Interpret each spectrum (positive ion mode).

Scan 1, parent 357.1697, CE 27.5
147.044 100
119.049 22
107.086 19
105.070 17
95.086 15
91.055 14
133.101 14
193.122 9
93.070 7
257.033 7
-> The ion is C21H25O5+. Estimated probability 0.99.
Fragment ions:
- 193.122 = C12H17O2+
- 147.044 = C9H7O2+
- 133.101 = C10H13+
- 119.049 = C8H7O+
- 107.086 = C8H11+
- 105.070 = C8H9+
- 95.086 = C7H11+
- 93.070 = C7H9+
- 91.055 = C7H7+

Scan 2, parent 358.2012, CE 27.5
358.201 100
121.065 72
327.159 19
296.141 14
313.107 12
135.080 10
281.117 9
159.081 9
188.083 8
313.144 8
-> The ion is C21H28NO4+. Class: Isoquinolines and derivatives. Estimated probability 1.00.
Fragment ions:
- 358.201 = precursor
- 327.159 = C20H23O4+
- 313.144 = C19H21O4+
- 296.141 = C19H20O3+•
- 281.117 = C18H17O3+
- 188.083 = C12H12O2+•
- 159.081 = C11H11O+
- 135.080 = C9H11O+
- 121.065 = C8H9O+

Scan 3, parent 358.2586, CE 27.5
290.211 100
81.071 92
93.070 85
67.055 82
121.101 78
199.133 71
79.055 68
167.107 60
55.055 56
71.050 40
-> Likely formula C19H35NO5 ([M+H]+, ion C19H36NO5+). Estimated probability 0.93.
Fragment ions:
- 290.211 = C18H28NO2+
- 199.133 = C11H19O3+
- 167.107 = C10H15O2+
- 121.101 = C9H13+
- 93.070 = C7H9+
- 81.071 = C6H9+
- 79.055 = C6H7+
- 71.050 = C4H7O+
- 67.055 = C5H7+
- 55.055 = C4H7+

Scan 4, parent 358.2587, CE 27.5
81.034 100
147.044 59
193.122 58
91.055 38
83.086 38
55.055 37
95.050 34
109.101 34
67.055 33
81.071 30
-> Likely formula C19H32O5 ([M+NH4]+, ion C19H36NO5+). Estimated probability 0.93.
Fragment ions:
- 193.122 = C12H17O2+
- 147.044 = C9H7O2+
- 109.101 = C8H13+
- 95.050 = C6H7O+
- 91.055 = C7H7+
- 83.086 = C6H11+
- 81.071 = C6H9+
- 81.034 = C5H5O+
- 67.055 = C5H7+
- 55.055 = C4H7+

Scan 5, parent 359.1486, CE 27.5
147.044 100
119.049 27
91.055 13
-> Ion C20H23O6+; neutral C20H22O6, RDBE 10; structure open.
Fragment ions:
- 147.044 = C9H7O2+
- 119.049 = C8H7O+
- 91.055 = C7H7+

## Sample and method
Study organism: Michelia maudiae
Acquired on: Q Exactive
Dataset: Reference metabolome of Michelia maudiae, several tissues, redundant spectra removed
